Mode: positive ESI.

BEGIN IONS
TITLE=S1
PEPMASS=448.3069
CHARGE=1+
353.2482 100 C24H33O2+
371.2588 65 C24H35O3+
335.2375 64 C24H31O+
97.0650 55 C6H9O+
389.2693 42 C24H37O4+
159.1172 37 C12H15+
177.1280 36 C12H17O+
413.3057 34
354.2517 32
95.0857 25 C7H11+
145.1017 24 C11H13+
133.1018 24 C10H13+
147.1174 24 C11H15+
107.0858 23 C8H11+
END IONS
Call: C26H42NO5+; most likely C26H38O5 as [M+NH4]+. No structure assigned. Likely class: Steroids and steroid derivatives. Confidence 0.98. Eluted at 4.1 min.

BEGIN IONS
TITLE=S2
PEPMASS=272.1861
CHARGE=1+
195.1389 100 C12H19O2+
255.1596 54 C14H23O4+
196.1422 16
109.1017 11 C8H13+
256.1626 10
139.0758 8 C8H11O2+
95.0857 7 C7H11+
81.0702 6 C6H9+
86.0967 4
151.1486 4 C11H19+
193.1597 4 C13H21O+
107.0859 4 C8H11+
141.0917 4
149.1329 4
END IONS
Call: Composition C14H26NO4+; not identified further. Confidence 1.00. Eluted at 4.2 min.

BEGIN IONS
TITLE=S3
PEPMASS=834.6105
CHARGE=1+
355.2637 100 C24H35O2+
373.2742 69 C24H37O3+
356.2670 27
374.2775 17
426.3219 10 C24H44NO5+
337.2531 7 C24H33O+
245.1540 5 C16H21O2+
213.1644 5 C16H21+
319.2424 5 C24H31+
159.1171 4 C12H15+
391.2848 4
END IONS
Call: Composition C48H84NO10+; not identified further. Confidence 0.95. Eluted at 4.2 min.

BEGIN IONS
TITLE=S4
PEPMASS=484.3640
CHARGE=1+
413.3057 100 C27H41O3+
431.3163 70 C27H43O4+
414.3091 34
432.3197 25
159.1171 17 C12H15+
145.1017 14 C11H13+
395.2951 12 C27H39O2+
147.1174 12 C11H15+
107.0858 11 C8H11+
95.0857 11 C7H11+
213.1644 10 C16H21+
161.1328 10 C12H17+
81.0701 9 C6H9+
119.0861 9 C9H11+
END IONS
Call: C27H50NO6+; most likely C27H46O6 as [M+NH4]+. No structure assigned. Confidence 0.96. Eluted at 4.3 min.
Chance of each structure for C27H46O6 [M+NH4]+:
- CC(CCC(O)C(C)C(=O)O)C1CCC2C3C(O)CC4CC(O)CCC4(C)C3CC(O)C12C: 13%
- CC(CCCC(C)(O)C(=O)O)C1CCC2C3C(O)CC4CC(O)CCC4(C)C3CC(O)C12C: 11%
- CC(CCC(O)C(C)C(=O)O)C1C(O)CC2C3C(O)CC4CC(O)CCC4(C)C3CCC21C: 3%
- not listed: 73%

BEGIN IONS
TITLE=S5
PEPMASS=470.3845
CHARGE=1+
399.3264 100 C27H43O2+
417.3370 74 C27H45O3+
429.2616 61
381.3159 60 C27H41O+
431.2779 46
400.3297 32
418.3404 31
109.1015 29 C8H13+
159.1171 27 C12H15+
145.1017 25 C11H13+
107.0858 21 C8H11+
430.2645 19
95.0857 19 C7H11+
382.3194 17
END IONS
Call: C27H52NO5+; most likely C27H48O5 as [M+NH4]+. No structure assigned. Confidence 0.97. Eluted at 4.3 min.
Chance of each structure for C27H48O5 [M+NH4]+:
- 5beta-Bufol, CC(CCCC(C)(O)CO)C1CCC2C3C(O)CC4CC(O)CCC4(C)C3CC(O)C12C: 14%
- 5b-Cholestane-3a,7a,12a,24,25-pentol, CC(CCC(O)C(C)(C)O)C1CCC2C3C(O)CC4CC(O)CCC4(C)C3CC(O)C12C: 8%
- 5b-Cholestane-3a,7a,12a,23R,25-pentol, CC(CC(O)CC(C)(C)O)C1CCC2C3C(O)CC4CC(O)CCC4(C)C3CC(O)C12C: 5%
- 5beta-cholestane-3alpha,7alpha,12alpha,24,26-pentol, CC(CO)C(O)CCC(C)C1CCC2C3C(O)CC4CC(O)CCC4(C)C3CC(O)C12C: 4%
- not listed: 69%

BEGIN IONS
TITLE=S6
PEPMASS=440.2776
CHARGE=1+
184.0741 100 C5H15NO4P+
104.1073 94 C5H14NO+
86.0966 20 C5H12N+
440.2774 13 C20H43NO7P+ (precursor)
125.0004 7 C2H6O4P+
60.0813 6 C3H10N+
422.2671 6 C20H41NO6P+
185.0774 5
105.1106 5
257.2115 3
END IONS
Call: Lipid: LPC 12:0 (C20H42NO7P, [M+H]+). The spectrum gives chain length, not branching or attachment site. Eluted at 4.3 min.

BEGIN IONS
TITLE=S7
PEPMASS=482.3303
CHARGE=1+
126.0225 100 C2H8NO3S+
75.0266 72 C3H7S+
428.2988 31 C27H42NOS+
92.0530 21 C3H10NS+
337.2531 18 C24H33O+
189.1281 16 C13H17O+
149.0965 14 C10H13O+
429.3022 13
446.3094 13 C27H44NO2S+
213.1646 10 C16H21+
85.0650 9 C5H9O+
95.0857 9 C7H11+
81.0701 9 C6H9+
174.0953 9 C8H16NOS+
END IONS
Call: C27H48NO4S+; most likely C27H47NO4S as [M+H]+. No structure assigned. Likely class: Steroids and steroid derivatives. Confidence 0.95. Eluted at 4.4 min.
Chance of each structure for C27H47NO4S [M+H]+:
- CSCCNC(=O)CCC(C)C1CCC2C3C(O)CC4CC(O)CCC4(C)C3CC(O)C12C: 47%
- CSCCNC(=O)CCC(C)C1CCC2C3C(O)C(O)C4CC(O)CCC4(C)C3CCC12C: 17%
- not listed: 36%

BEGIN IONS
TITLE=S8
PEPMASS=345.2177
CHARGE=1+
285.1964 100 C18H25N2O+
345.2179 95 C20H29N2O3+ (precursor)
284.2014 33 C19H26NO+
147.0558 30 C8H7N2O+
146.0606 24 C9H8NO+
286.2000 20
219.0768 17 C11H11N2O3+
206.0694 13 C10H10N2O3+•
161.0712 8 C9H9N2O+
205.0614 7 C10H9N2O3+
172.0397 7 C10H6NO2+
207.0776 6 C10H11N2O3+
162.0553 6 C9H8NO2+
216.0659 5 C12H10NO3+
END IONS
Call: C20H29N2O3+; most likely C20H28N2O3 as [M+H]+. No structure assigned. Confidence 0.86. Eluted at 4.4 min.

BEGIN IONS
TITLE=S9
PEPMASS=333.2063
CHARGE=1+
333.2063 100 C20H29O4+ (precursor)
315.1958 67 C20H27O3+
287.2011 62 C19H27O2+
269.1906 53 C19H25O+
95.0857 25 C7H11+
107.0858 25 C8H11+
81.0701 23 C6H9+
109.1016 19 C8H13+
251.1799 19 C19H23+
121.1017 18 C9H13+
213.1282 18 C15H17O+
93.0700 16 C7H9+
316.1992 15
147.1173 15 C11H15+
END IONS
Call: Composition C20H29O4+; not identified further. Confidence 1.00. Eluted at 4.4 min.

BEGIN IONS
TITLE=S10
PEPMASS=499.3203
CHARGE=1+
126.0225 100 C2H8NO3S+
464.2835 18 C26H42NO4S+
482.2944 14 C26H44NO5S+
339.2693 8 C24H35O+
85.0650 7 C5H9O+
95.0856 6 C7H11+
135.1175 6 C10H15+
81.0701 6 C6H9+
107.0858 6 C8H11+
109.1015 6 C8H13+
161.1329 5 C12H17+
121.1017 5 C9H13+
483.2987 5
215.1798 5 C16H23+
END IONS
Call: Tentative composition C26H47N2O5S+. Confidence 0.65. Eluted at 4.4 min.
Chance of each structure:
- CC(CCC(=O)NCCS(=O)(=O)O)C1CCC2C3CC=C4CC(O)CCC4(C)C3CCC12C as [M+NH4]+: 9%
- CC(CCC(=O)NCCS(=O)(=O)O)C1CCC2C3C(O)CC4CC=CCC4(C)C3CCC12C as [M+NH4]+ (in silico): 3%
- CC(CCC(=O)NCCS(=O)(=O)O)C1CCC2C3C(O)CC4CC(N)CCC4(C)C3CCC12C as [M+H]+: 3%
- not listed: 85%

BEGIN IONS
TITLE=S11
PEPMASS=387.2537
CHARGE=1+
369.2431 100 C24H33O3+
311.2010 35 C21H27O2+
387.2537 32 C24H35O4+ (precursor)
370.2464 28
353.2484 26
126.0225 22
155.0860 22 C12H11+
173.0967 20 C12H13O+
183.1176 19 C14H15+
371.2592 17
95.0857 17 C7H11+
97.0651 16 C6H9O+
346.2214 13
197.1334 13 C15H17+
END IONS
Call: Composition C24H35O4+; not identified further. Likely class: Steroids and steroid derivatives. Confidence 1.00. Eluted at 4.4 min.

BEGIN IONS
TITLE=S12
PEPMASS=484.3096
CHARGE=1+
126.0225 100 C2H8NO3S+
466.2993 38 C26H44NO4S+
341.2845 19 C24H37O+
323.2739 19 C24H35+
467.3028 13
135.1174 12 C10H15+
95.0857 9 C7H11+
81.0702 9 C6H9+
149.1329 9 C11H17+
109.1016 8 C8H13+
121.1017 8 C9H13+
107.0859 7 C8H11+
208.0646 7 C7H14NO4S+
85.0650 6 C5H9O+
END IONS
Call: C26H45NO5S, seen as [M+H]+. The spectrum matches Taurolithocholic acid, C(CS(=O)(=O)O)NC(=O)CCC(C)C1CCC2C3CCC4CC(O)CCC4(C)C3CCC12C (MSI level 2). No standard was run, so an isomer is possible. Class: Lipids and lipid-like molecules > Steroids and steroid derivatives. Eluted at 4.4 min.

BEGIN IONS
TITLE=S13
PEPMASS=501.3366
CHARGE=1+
126.0225 100 C2H8NO3S+
466.2994 83
467.3027 29
341.2846 21 C24H37O+
323.2739 20 C24H35+
135.1175 11 C10H15+
149.1329 10 C11H17+
121.1017 9 C9H13+
95.0857 8 C7H11+
208.0646 7 C7H14NO4S+
342.2878 7
81.0702 6 C6H9+
109.1016 6 C8H13+
107.0859 6 C8H11+
END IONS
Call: Formula C26H45NO5S, ion [M+NH4]+. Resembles Taurolithocholic acid (C(CC(C)C1CCC2C3CCC4CC(O)CCC4(C)C3CCC12C)C(=O)NCCS(=O)(=O)O) but not peak for peak; possibly an isomer. Could also be (((7b)-7-hydroxy-24-oxocholan-24-yl)amino)ethanesulfonic acid (CC(CCC(=O)NCCS(=O)(=O)O)C1CCC2C3C(O)CC4CCCCC4(C)C3CCC12C). Eluted at 4.5 min.

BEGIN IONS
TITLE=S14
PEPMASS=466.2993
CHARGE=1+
126.0225 100 C2H8NO3S+
466.2994 31 C26H44NO4S+ (precursor)
341.2845 21 C24H37O+
323.2739 20 C24H35+
135.1174 17 C10H15+
81.0702 14 C6H9+
149.1329 14 C11H17+
95.0857 14 C7H11+
121.1017 12 C9H13+
109.1016 11 C8H13+
107.0858 11 C8H11+
184.0741 11 C9H12O4+•
177.1279 10 C12H17O+
208.0645 9 C7H14NO4S+
END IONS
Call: Composition C26H44NO4S+; not identified further. Likely class: Steroids and steroid derivatives. Confidence 1.00. Eluted at 4.5 min.

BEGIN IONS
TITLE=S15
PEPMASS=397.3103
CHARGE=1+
357.2794 100 C24H37O2+
81.0702 74 C6H9+
159.1171 66 C12H15+
95.0857 57 C7H11+
397.3105 54 C27H41O2+ (precursor)
145.1017 53 C11H13+
107.0858 44 C8H11+
133.1017 42 C10H13+
147.1173 42 C11H15+
109.1015 38 C8H13+
215.1797 33 C16H23+
121.1016 33 C9H13+
161.1328 32 C12H17+
135.1175 30 C10H15+
END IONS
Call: Composition C27H41O2+; not identified further. Likely class: Steroids and steroid derivatives. Confidence 1.00. Eluted at 4.5 min.

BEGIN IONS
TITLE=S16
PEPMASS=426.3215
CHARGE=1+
355.2638 100 C24H35O2+
85.0286 44 C4H5O2+
373.2744 40 C24H37O3+
356.2672 30
149.0965 17 C10H13O+
374.2781 13
95.0858 10 C7H11+
147.1173 9 C11H15+
81.0702 9 C6H9+
159.1172 8 C12H15+
145.1016 7 C11H13+
213.1647 7 C16H21+
245.1544 7
107.0859 7 C8H11+
END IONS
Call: Lipid: CAR 17:2;O (C24H43NO5, [M+H]+). Only the carbons, unsaturation and extra oxygens of the chain are known. Eluted at 4.6 min.

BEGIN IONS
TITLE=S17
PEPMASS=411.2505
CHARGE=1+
411.2506 100 C24H36NaO4+ (precursor)
271.2272 79 C16H31O3+
178.1231 37
355.1478 35
202.1234 33
357.2794 31
308.1523 31
95.0857 23 C7H11+
109.1015 21 C8H13+
358.2830 19
149.0964 19 C10H13O+
107.0858 18 C8H11+
81.0702 15 C6H9+
62.0605 15
END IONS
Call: Composition C24H36NaO4+; not identified further. Likely class: Steroids and steroid derivatives. This ion alone may not settle the call. Confidence 0.93. Eluted at 4.6 min.

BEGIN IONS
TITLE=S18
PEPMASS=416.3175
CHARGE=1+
357.2795 100 C24H37O2+
358.2828 33
135.1174 19 C10H15+
147.1174 18 C11H15+
95.0857 16 C7H11+
121.1017 16 C9H13+
81.0702 15 C6H9+
109.1015 14 C8H13+
149.1330 13 C11H17+
107.0859 13 C8H11+
161.1328 12 C12H17+
215.1799 12 C16H23+
175.1487 12 C13H19+
133.1018 11 C10H13+
END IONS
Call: Composition C26H42NO3+; not identified further. Likely class: Steroids and steroid derivatives. Confidence 0.96. Eluted at 4.6 min.

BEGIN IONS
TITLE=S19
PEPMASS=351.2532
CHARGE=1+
139.0760 100 C8H11O2+
299.2375 89
95.0857 82 C7H11+
67.0547 65 C5H7+
317.2482 64
81.0702 60 C6H9+
167.0707 60 C9H11O3+
93.0701 50 C7H9+
119.0860 44 C9H11+
271.2061 41 C19H27O+
125.0603 39 C7H9O2+
107.0858 35 C8H11+
97.0649 34 C6H9O+
201.1644 33 C15H21+
END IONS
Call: Composition C21H35O4+; not identified further. Confidence 1.00. Eluted at 4.7 min.

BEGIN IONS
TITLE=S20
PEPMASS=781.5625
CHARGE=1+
309.2582 100 C23H33+
373.2743 79 C24H37O3+
355.2637 75 C24H35O2+
145.1017 32 C11H13+
337.2531 24 C24H33O+
310.2615 23
391.2849 22 C24H39O4+
374.2777 21
356.2672 20
149.1329 15 C11H17+
215.1798 9 C16H23+
319.2427 8 C24H31+
199.1490 7 C15H19+
201.1647 7 C15H21+
END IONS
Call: Composition C48H77O8+; not identified further. Likely class: Steroids and steroid derivatives. Confidence 1.00. Eluted at 4.7 min.

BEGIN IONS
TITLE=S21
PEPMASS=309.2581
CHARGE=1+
309.2583 100 C23H33+ (precursor)
145.1018 53 C11H13+
149.1329 19 C11H17+
201.1647 11 C15H21+
215.1799 10 C16H23+
199.1491 9 C15H19+
147.1174 8 C11H15+
227.1799 8 C17H23+
213.1645 8 C16H21+
107.0859 7 C8H11+
161.1328 6 C12H17+
146.1051 6
159.1172 6 C12H15+
81.0702 5 C6H9+
END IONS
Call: Composition C23H33+; not identified further. Possibly formed in the source. Confidence 0.95. Eluted at 4.7 min.

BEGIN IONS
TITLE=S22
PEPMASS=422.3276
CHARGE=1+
373.2749 100 C24H37O3+
309.2581 81 C23H33+
355.2638 60 C24H35O2+
165.0917 50 C10H13O2+
95.0857 50 C7H11+
109.1016 36 C8H13+
337.2533 36 C24H33O+
391.2858 32 C24H39O4+
327.2693 31 C23H35O+
121.1016 30 C9H13+
374.2782 30
81.0701 28 C6H9+
145.1020 27 C11H13+
393.2620 26
END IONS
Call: Composition C25H44NO4+; not identified further. Likely class: Steroids and steroid derivatives. Confidence 0.99. Eluted at 4.7 min.

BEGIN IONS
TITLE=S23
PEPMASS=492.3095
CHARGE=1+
184.0740 100 C5H15NO4P+
104.1072 82 C5H14NO+
86.0966 20 C5H12N+
125.0003 7 C2H6O4P+
492.3090 7 C24H47NO7P+ (precursor)
105.1106 7
60.0813 6 C3H10N+
185.0774 6
474.2978 3
END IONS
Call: Lipid: LPC 16:2 (C24H46NO7P, [M+H]+). Eluted at 4.8 min.

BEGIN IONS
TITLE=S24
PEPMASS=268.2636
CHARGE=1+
268.2638 100 C17H34NO+ (precursor)
238.2533 13 C16H32N+
250.2532 12 C17H32N+
69.0702 11 C5H9+
95.0857 10 C7H11+
56.0500 10 C3H6N+
83.0858 9 C6H11+
81.0701 8 C6H9+
93.0700 7 C7H9+
55.0548 6 C4H7+
67.0546 6 C5H7+
57.0704 6 C4H9+
71.0858 4 C5H11+
109.1014 4 C8H13+
END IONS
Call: Composition C17H34NO+; not identified further. Confidence 1.00. Eluted at 4.8 min.

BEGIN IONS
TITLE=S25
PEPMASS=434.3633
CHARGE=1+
399.3261 100 C27H43O2+
95.0856 35 C7H11+
400.3294 29
81.0701 27 C6H9+
215.1798 24 C16H23+
121.1016 22 C9H13+
175.1487 22 C13H19+
189.1644 22 C14H21+
161.1327 22 C12H17+
118.0866 21
147.1173 20 C11H15+
135.1174 20 C10H15+
243.2111 20 C18H27+
109.1015 19 C8H13+
END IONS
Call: Composition C27H48NO3+; not identified further. Likely class: Steroids and steroid derivatives. Confidence 1.00. Eluted at 4.9 min.

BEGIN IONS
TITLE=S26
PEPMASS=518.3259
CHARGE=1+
184.0739 100 C5H15NO4P+
104.1072 81 C5H14NO+
86.0966 21 C5H12N+
264.2688 8 C18H34N+
125.0002 7 C2H6O4P+
518.3253 6 C26H49NO7P+ (precursor)
185.0773 6
60.0812 5 C3H10N+
105.1105 4
500.3142 3
END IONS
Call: lysophosphatidylcholine; LPC 18:3; C26H48NO7P; [M+H]+. Double-bond position and branching are not determined. Eluted at 4.9 min.

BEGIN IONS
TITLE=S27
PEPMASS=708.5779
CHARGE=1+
318.3007 100 C18H40NO3+
60.0449 48 C2H6NO+
300.2901 19 C18H38NO2+
282.2795 16 C18H36NO+
319.3041 8
END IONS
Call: Tentative composition C42H78NO7+. Confidence 0.62. Eluted at 4.9 min.
Chance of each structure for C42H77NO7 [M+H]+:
- CCCCCCCCCCCCCCC(O)C(O)C(CO)NC(=O)CCC(C)C1CCC2C3C(O)CC4CC(O)CCC4(C)C3CC(O)C12C (in silico): 11%
- CCCCCCCCCCCCCCC(O)C(O)C(CO)NC(=O)CCC(C)C1CCC2C3C(O)C(O)C4CC(O)CCC4(C)C3CCC12C (in silico): 5%
- not listed: 84%

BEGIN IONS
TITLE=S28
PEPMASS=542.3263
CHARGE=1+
184.0740 100 C5H15NO4P+
104.1072 90 C5H14NO+
86.0966 24 C5H12N+
125.0003 9 C2H6O4P+
60.0813 7 C3H10N+
105.1106 6
185.0774 5
542.3269 5 C28H49NO7P+ (precursor)
END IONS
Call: Fragments are those of a lysophosphatidylcholine. Mass fits LPC 20:5, C28H48NO7P, as [M+H]+. Eluted at 4.9 min.

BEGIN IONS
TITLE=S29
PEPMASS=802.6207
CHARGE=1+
357.2791 100 C24H37O2+
358.2824 27
339.2686 12 C24H35O+
375.2897 7 C24H39O3+
215.1796 6 C16H23+
135.1173 5 C10H15+
195.1387 5 C12H19O2+
221.1538 4 C14H21O2+
321.2578 4 C24H33+
175.1485 4 C13H19+
243.2109 4
410.3268 4
247.1694 4
149.1327 3
END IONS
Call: Composition C48H84NO8+; not identified further. This ion alone may not settle the call. Confidence 0.97. Eluted at 4.9 min.

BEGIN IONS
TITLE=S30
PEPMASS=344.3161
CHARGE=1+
60.0449 100 C2H6NO+
308.2952 29 C20H38NO+
344.3163 23 C20H42NO3+ (precursor)
67.0546 11 C5H7+
309.2984 7
278.2845 7 C19H36N+
326.3056 5 C20H40NO2+
81.0701 4 C6H9+
95.0857 4
277.1803 3
290.2847 3
306.2794 3
END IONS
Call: C20H42NO3+; most likely C20H41NO3 as [M+H]+. No structure assigned. Confidence 0.96. Eluted at 4.9 min.

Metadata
Organism: Mus musculus
Mass spectrometer: Q-Exactive
Material: feces
Data set: assorted dataset
